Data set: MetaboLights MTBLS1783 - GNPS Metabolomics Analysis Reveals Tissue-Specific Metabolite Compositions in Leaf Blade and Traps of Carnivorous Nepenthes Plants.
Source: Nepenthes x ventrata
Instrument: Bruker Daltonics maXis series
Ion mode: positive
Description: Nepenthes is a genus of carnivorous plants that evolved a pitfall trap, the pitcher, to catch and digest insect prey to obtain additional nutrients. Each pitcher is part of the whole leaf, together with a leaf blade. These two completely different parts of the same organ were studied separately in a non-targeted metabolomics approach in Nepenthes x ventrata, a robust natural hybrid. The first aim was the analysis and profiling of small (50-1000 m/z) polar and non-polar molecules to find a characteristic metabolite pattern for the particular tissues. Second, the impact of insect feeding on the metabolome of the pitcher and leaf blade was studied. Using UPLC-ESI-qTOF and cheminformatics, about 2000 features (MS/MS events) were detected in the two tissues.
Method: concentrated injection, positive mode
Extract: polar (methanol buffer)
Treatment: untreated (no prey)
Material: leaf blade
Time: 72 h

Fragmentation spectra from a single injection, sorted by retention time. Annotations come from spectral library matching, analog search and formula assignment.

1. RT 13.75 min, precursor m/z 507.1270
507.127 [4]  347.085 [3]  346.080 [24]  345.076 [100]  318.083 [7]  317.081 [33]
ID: Unassigned.

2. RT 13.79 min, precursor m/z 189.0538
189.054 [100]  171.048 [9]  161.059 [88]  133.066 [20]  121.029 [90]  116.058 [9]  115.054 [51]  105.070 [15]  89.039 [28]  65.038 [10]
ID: C11H8O3, [M+H]+: Plumbagin or an isomer (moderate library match). CC1=CC(=O)c2c(O)cccc2C1=O.
Peak assignments: 115.054: C9H7+ (loss of C2H2O3); 121.029: C7H5O2+ (loss of C4H4O); 161.059: C10H9O2+ (loss of CO); 189.054: C11H9O3+ precursor

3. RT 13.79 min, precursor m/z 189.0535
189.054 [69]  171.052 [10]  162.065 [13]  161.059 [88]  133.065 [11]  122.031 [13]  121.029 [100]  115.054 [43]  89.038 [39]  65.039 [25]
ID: The ion is C11H9O3+. Likely class: Naphthalenes.
Peak assignments: 65.039: C5H5+; 89.038: C7H5+; 115.054: C9H7+ (loss of C2H2O3); 121.029: C7H5O2+ (loss of C4H4O); 133.065: C9H9O+ (loss of C2O2); 161.059: C10H9O2+ (loss of CO); 189.054: C11H9O3+ precursor

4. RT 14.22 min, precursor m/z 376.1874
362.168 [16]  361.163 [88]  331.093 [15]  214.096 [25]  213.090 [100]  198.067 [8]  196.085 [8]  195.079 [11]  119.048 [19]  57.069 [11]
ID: Unknown.

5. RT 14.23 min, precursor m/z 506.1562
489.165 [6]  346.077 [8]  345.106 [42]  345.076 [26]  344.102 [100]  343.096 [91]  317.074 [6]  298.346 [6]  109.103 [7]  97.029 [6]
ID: Unassigned.

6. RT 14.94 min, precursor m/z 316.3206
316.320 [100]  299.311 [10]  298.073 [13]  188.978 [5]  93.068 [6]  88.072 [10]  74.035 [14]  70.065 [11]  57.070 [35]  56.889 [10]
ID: The ion is C19H42NO2+. Likely class: Fatty Acyls.
Peak assignments: 57.070: C4H9+; 316.320: C19H42NO2+ precursor

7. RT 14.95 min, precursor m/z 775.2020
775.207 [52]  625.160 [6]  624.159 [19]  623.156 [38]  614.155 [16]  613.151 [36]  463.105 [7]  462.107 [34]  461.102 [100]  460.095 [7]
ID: Unknown.

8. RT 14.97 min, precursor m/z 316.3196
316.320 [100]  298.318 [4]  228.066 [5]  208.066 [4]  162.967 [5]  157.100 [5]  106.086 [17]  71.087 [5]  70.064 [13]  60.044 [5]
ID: Ion C19H42NO2+, likely [M+H]+ of C19H41NO2; structure open.
Candidates, with the chance of each: 2-[2-hydroxyethyl(pentadecyl)amino]ethanol, CCCCCCCCCCCCCCCN(CCO)CCO as [M+H]+: 0.35; Methyl stearate, CCCCCCCCCCCCCCCCCC(=O)OC as [M+NH4]+: 0.16; FA 19:0, CCCCCCCCCCCCCCCCCCC(=O)O as [M+NH4]+: 0.09; something else: 0.40
Peak assignments: 60.044: C2H6NO+; 70.064: C4H8N+; 106.086: C4H12NO2+; 316.320: C19H42NO2+ precursor

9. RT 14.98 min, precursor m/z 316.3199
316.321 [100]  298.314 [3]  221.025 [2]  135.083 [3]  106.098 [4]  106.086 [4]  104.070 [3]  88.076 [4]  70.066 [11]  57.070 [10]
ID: Ion C19H42NO2+, likely [M+H]+ of C19H41NO2; structure open.
Candidates, with the chance of each: 2-[2-hydroxyethyl(pentadecyl)amino]ethanol, CCCCCCCCCCCCCCCN(CCO)CCO as [M+H]+: 0.36; Methyl stearate, CCCCCCCCCCCCCCCCCC(=O)OC as [M+NH4]+: 0.09; FA 19:0, CCCCCCCCCCCCCCCCCCC(=O)O as [M+NH4]+: 0.08; something else: 0.47
Peak assignments: 57.070: C4H9+; 70.066: C4H8N+; 88.076: C4H10NO+; 104.070: C4H10NO2+; 106.086: C4H12NO2+; 316.321: C19H42NO2+ precursor

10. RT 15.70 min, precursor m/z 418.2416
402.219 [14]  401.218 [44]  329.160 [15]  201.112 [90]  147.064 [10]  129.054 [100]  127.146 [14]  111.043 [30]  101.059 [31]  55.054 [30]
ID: The ion is C20H36NO8+.
Peak assignments: 55.054: C4H7+; 101.059: C5H9O2+; 111.043: C6H7O2+; 129.054: C6H9O3+; 147.064: C6H11O4+; 201.112: C10H17O4+; 329.160: C16H25O7+ (loss of C4H11NO); 401.218: C20H33O8+ (loss of NH3)

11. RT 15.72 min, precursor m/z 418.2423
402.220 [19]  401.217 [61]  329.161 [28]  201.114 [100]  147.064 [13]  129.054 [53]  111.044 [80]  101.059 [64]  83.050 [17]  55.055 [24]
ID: The ion is C20H36NO8+.
Peak assignments: 101.059: C5H9O2+; 111.044: C6H7O2+; 129.054: C6H9O3+; 201.114: C13H15NO+•; 401.217: C20H33O8+ (loss of NH3)

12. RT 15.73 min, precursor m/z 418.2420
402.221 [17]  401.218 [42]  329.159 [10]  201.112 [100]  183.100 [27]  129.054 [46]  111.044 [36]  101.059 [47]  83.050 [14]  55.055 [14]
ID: The ion is C20H36NO8+.
Peak assignments: 55.055: C4H7+; 83.050: C5H7O+; 101.059: C5H9O2+; 111.044: C6H7O2+; 129.054: C6H9O3+; 183.100: C10H15O3+; 201.112: C10H17O4+; 329.159: C16H25O7+ (loss of C4H11NO)

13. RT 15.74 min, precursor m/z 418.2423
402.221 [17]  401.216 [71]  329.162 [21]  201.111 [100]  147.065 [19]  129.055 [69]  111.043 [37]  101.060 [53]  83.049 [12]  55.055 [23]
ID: The ion is C20H36NO8+.
Peak assignments: 55.055: C4H7+; 83.049: C5H7O+; 101.060: C5H9O2+; 111.043: C6H7O2+; 129.055: C6H9O3+; 147.065: C6H11O4+; 201.111: C10H17O4+; 401.216: C20H33O8+ (loss of NH3)

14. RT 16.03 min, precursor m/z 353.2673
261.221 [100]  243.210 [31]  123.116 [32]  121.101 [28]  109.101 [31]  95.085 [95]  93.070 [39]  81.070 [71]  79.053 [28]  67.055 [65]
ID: Lipid MG 18:3 (C21H36O4, [M+H]+); chains and positions are not fixed.
Peak assignments: 67.055: C5H7+; 79.053: C6H7+; 81.070: C6H9+; 93.070: C7H9+; 95.085: C7H11+; 109.101: C8H13+; 121.101: C9H13+; 123.116: C9H15+; 243.210: C18H27+; 261.221: C18H29O+ (loss of C3H8O3)

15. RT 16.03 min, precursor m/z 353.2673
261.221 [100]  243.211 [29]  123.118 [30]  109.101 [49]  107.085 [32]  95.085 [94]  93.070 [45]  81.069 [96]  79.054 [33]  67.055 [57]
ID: Lipid MG 18:3 (C21H36O4, [M+H]+); chains and positions are not fixed.
Peak assignments: 67.055: C5H7+; 79.054: C6H7+; 81.069: C6H9+; 93.070: C7H9+; 95.085: C7H11+; 107.085: C8H11+; 109.101: C8H13+; 243.211: C18H27+; 261.221: C18H29O+ (loss of C3H8O3)

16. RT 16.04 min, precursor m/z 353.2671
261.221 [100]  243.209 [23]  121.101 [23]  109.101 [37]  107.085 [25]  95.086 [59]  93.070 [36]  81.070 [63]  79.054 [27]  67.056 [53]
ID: Lipid MG 18:3 (C21H36O4, [M+H]+); chains and positions are not fixed.
Peak assignments: 79.054: C6H7+; 81.070: C6H9+; 93.070: C7H9+; 95.086: C7H11+; 107.085: C8H11+; 109.101: C8H13+; 121.101: C9H13+; 261.221: C18H29O+ (loss of C3H8O3)

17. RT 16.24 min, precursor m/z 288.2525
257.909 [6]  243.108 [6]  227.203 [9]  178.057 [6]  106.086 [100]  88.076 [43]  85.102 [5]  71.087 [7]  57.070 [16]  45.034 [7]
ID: [M+H]+ of C16H33NO3: Lauryl diethanolamide, CCCCCCCCCCCC(=O)N(CCO)CCO, or an isomer much like it. Likely class: Fatty Acyls.
Candidates for C16H33NO3 [M+H]+, with the chance of each: Lauryl diethanolamide, CCCCCCCCCCCC(=O)N(CCO)CCO: 0.15; something else: 0.85
Peak assignments: 45.034: C2H5O+; 57.070: C4H9+; 85.102: C6H13+; 88.076: C4H10NO+; 106.086: C4H12NO2+

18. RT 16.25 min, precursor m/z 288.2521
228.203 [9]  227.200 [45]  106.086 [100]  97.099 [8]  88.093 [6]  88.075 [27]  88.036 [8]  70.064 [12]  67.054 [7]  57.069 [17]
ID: Formula C16H33NO3, ion [M+H]+. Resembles Lauryl diethanolamide (CCCCCCCCCCCC(=O)N(CCO)CCO) but not peak for peak; possibly an isomer. Branching and double-bond position are not determined by this spectrum.
Peak assignments: 57.069: C4H9+; 67.054: C5H7+; 70.064: C4H8N+; 88.075: C4H10NO+; 106.086: C4H12NO2+; 227.200: C14H27O2+ (loss of C2H7NO)

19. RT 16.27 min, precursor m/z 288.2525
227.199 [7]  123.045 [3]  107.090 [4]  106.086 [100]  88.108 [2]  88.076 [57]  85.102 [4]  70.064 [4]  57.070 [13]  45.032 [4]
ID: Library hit: Lauryl diethanolamide; C16H33NO3; [M+H]+; CCCCCCCCCCCC(=O)N(CCO)CCO. Branching and double-bond position are not determined by this spectrum.
Peak assignments: 57.070: C4H9+; 70.064: C4H8N+; 85.102: C6H13+; 88.076: C4H10NO+; 106.086: C4H12NO2+; 227.199: C14H27O2+ (loss of C2H7NO)

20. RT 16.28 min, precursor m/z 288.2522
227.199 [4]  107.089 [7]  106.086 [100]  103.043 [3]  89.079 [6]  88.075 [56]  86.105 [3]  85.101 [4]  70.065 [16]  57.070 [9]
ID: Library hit: Lauryl diethanolamide; C16H33NO3; [M+H]+; CCCCCCCCCCCC(=O)N(CCO)CCO. Chain isomers are possible. Belongs to Fatty Acyls.
Peak assignments: 57.070: C4H9+; 70.065: C4H8N+; 85.101: C6H13+; 88.075: C4H10NO+; 106.086: C4H12NO2+; 227.199: C14H27O2+ (loss of C2H7NO)

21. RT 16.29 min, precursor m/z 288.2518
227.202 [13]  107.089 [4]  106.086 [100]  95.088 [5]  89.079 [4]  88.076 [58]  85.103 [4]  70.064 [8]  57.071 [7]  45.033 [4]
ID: Lauryl diethanolamide, C16H33NO3, [M+H]+, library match (level 2). SMILES CCCCCCCCCCCC(=O)N(CCO)CCO Chain isomers are possible.
Peak assignments: 70.064: C4H8N+; 88.076: C4H10NO+; 106.086: C4H12NO2+

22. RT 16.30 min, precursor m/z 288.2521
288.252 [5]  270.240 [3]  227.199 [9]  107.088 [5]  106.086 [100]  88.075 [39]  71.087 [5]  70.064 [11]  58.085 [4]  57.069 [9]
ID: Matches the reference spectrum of Lauryl diethanolamide. Formula C16H33NO3, ion [M+H]+, structure CCCCCCCCCCCC(=O)N(CCO)CCO. Chain, branch and double-bond positions are not determined.
Peak assignments: 57.069: C4H9+; 70.064: C4H8N+; 88.075: C4H10NO+; 106.086: C4H12NO2+; 288.252: C16H34NO3+ precursor

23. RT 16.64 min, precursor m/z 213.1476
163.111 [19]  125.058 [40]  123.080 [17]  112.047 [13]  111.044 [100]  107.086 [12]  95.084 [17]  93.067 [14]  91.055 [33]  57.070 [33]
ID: The ion is C12H21O3+.
Candidates for C12H20O3 [M+H]+, with the chance of each: CCC(O)CCCCC1=C(C)C(=O)OC1: 0.10; something else: 0.90
Peak assignments: 57.070: C4H9+; 111.044: C6H7O2+; 123.080: C8H11O+ (loss of C4H10O2); 163.111: C11H15O+ (loss of CH6O2)

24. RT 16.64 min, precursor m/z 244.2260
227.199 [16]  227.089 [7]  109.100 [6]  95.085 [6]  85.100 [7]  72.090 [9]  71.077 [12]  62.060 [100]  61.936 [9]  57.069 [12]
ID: N-acylethanolamine; NAE 12:0; C14H29NO2; [M+H]+.
Peak assignments: 57.069: C4H9+; 62.060: C2H8NO+; 85.100: C6H13+; 95.085: C7H11+

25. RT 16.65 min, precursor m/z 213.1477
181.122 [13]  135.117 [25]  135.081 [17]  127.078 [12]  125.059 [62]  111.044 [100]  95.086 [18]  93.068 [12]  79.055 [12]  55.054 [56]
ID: Ion C12H21O3+, likely [M+H]+ of C12H20O3; structure open.
Peak assignments: 55.054: C4H7+; 95.086: C7H11+; 111.044: C6H7O2+; 125.059: C7H9O2+ (loss of C5H12O); 135.081: C9H11O+ (loss of C3H10O2); 135.117: C10H15+ (loss of C2H6O3); 181.122: C11H17O2+ (loss of CH4O)

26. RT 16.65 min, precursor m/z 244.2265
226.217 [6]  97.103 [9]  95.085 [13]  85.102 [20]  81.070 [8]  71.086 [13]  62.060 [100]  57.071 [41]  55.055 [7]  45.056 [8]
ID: [M+H]+ of NAE 12:0, C14H29NO2 (rule-based lipid annotation).
Peak assignments: 55.055: C4H7+; 62.060: C2H8NO+; 71.086: C5H11+; 81.070: C6H9+; 95.085: C7H11+; 226.217: C14H28NO+ (loss of H2O)

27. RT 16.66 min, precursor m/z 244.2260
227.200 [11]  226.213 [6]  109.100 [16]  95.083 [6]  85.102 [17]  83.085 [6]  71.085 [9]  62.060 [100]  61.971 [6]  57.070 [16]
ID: Level 3: NAE 12:0 | C14H29NO2 | [M+H]+.
Peak assignments: 57.070: C4H9+; 62.060: C2H8NO+; 71.085: C5H11+; 83.085: C6H11+; 85.102: C6H13+; 109.100: C8H13+; 227.200: C14H27O2+ (loss of NH3)

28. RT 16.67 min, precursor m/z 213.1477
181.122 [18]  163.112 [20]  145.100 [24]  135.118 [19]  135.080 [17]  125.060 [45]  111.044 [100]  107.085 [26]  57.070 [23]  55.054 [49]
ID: The ion is C12H21O3+.
Peak assignments: 55.054: C4H7+; 57.070: C4H9+; 107.085: C8H11+; 111.044: C6H7O2+; 125.060: C7H9O2+ (loss of C5H12O); 135.080: C9H11O+ (loss of C3H10O2); 145.100: C11H13+ (loss of CH8O3); 163.112: C11H15O+ (loss of CH6O2); 181.122: C11H17O2+ (loss of CH4O)

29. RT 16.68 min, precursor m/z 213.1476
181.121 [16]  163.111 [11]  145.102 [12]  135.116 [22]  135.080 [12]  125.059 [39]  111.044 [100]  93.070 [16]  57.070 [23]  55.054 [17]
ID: The ion is C12H21O3+.
Peak assignments: 55.054: C4H7+; 57.070: C4H9+; 93.070: C7H9+; 111.044: C6H7O2+; 125.059: C7H9O2+ (loss of C5H12O); 135.080: C9H11O+ (loss of C3H10O2); 135.116: C10H15+ (loss of C2H6O3); 145.102: C11H13+ (loss of CH8O3); 163.111: C11H15O+ (loss of CH6O2)

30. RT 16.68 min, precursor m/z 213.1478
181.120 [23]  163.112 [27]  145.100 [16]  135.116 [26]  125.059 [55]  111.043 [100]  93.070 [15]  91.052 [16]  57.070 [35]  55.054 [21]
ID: The ion is C12H21O3+.
Peak assignments: 55.054: C4H7+; 57.070: C4H9+; 93.070: C7H9+; 111.043: C6H7O2+; 125.059: C7H9O2+ (loss of C5H12O); 135.116: C10H15+ (loss of C2H6O3); 145.100: C11H13+ (loss of CH8O3); 163.112: C11H15O+ (loss of CH6O2)

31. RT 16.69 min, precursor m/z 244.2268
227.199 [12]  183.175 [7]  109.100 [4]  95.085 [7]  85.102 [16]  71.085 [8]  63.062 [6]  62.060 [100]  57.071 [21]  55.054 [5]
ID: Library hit: N-lauroylethanolamine; C14H29NO2; [M+H]+; O=C(CCCCCCCCCCC)NCCO. Chain, branch and double-bond positions are not determined. (Organonitrogen compounds).
Peak assignments: 55.054: C4H7+; 62.060: C2H8NO+; 71.085: C5H11+; 95.085: C7H11+; 109.100: C8H13+; 183.175: C12H23O+ (loss of C2H7NO); 227.199: C14H27O2+ (loss of NH3)

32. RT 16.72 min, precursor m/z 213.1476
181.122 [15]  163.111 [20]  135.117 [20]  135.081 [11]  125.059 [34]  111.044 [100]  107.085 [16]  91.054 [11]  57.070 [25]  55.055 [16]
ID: The ion is C12H21O3+.
Peak assignments: 55.055: C4H7+; 57.070: C4H9+; 91.054: C7H7+; 107.085: C8H11+; 111.044: C6H7O2+; 125.059: C7H9O2+ (loss of C5H12O); 135.081: C9H11O+ (loss of C3H10O2); 135.117: C10H15+ (loss of C2H6O3); 163.111: C11H15O+ (loss of CH6O2); 181.122: C11H17O2+ (loss of CH4O)

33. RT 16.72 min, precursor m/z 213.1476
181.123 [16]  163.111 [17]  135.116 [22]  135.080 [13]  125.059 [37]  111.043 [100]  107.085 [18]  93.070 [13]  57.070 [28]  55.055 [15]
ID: The ion is C12H21O3+.
Peak assignments: 55.055: C4H7+; 57.070: C4H9+; 93.070: C7H9+; 107.085: C8H11+; 111.043: C6H7O2+; 125.059: C7H9O2+ (loss of C5H12O); 135.080: C9H11O+ (loss of C3H10O2); 135.116: C10H15+ (loss of C2H6O3); 163.111: C11H15O+ (loss of CH6O2); 181.123: C11H17O2+ (loss of CH4O)

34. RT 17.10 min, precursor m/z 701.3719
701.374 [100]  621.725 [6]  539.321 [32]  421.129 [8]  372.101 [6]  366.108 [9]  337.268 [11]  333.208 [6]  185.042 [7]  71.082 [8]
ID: Not annotated.

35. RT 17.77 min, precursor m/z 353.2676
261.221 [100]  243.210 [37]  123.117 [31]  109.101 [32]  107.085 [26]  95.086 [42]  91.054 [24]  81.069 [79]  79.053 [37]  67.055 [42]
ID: Lipid MG 18:3 (C21H36O4, [M+H]+); chains and positions are not fixed.
Peak assignments: 79.053: C6H7+; 81.069: C6H9+; 91.054: C7H7+; 95.086: C7H11+; 107.085: C8H11+; 109.101: C8H13+; 123.117: C9H15+; 243.210: C18H27+; 261.221: C18H29O+ (loss of C3H8O3)

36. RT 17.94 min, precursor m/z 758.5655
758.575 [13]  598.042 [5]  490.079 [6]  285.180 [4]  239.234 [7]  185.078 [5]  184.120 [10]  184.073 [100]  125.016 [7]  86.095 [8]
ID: [M+H]+ of PC 34:2, C42H80NO8P (rule-based lipid annotation).
Peak assignments: 184.073: C5H15NO4P+; 758.575: C42H81NO8P+ precursor

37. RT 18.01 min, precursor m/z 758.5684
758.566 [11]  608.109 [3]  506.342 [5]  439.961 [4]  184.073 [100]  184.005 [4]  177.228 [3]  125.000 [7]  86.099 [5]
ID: phosphatidylcholine; PC 34:2; C42H80NO8P; [M+H]+.
Peak assignments: 125.000: C2H6O4P+; 184.073: C5H15NO4P+; 758.566: C42H81NO8P+ precursor

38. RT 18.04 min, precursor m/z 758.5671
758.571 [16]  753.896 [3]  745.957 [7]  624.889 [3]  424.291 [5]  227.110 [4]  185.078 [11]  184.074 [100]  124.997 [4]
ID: phosphatidylcholine; PC 34:2; C42H80NO8P; [M+H]+.
Peak assignments: 184.074: C5H15NO4P+; 758.571: C42H81NO8P+ precursor
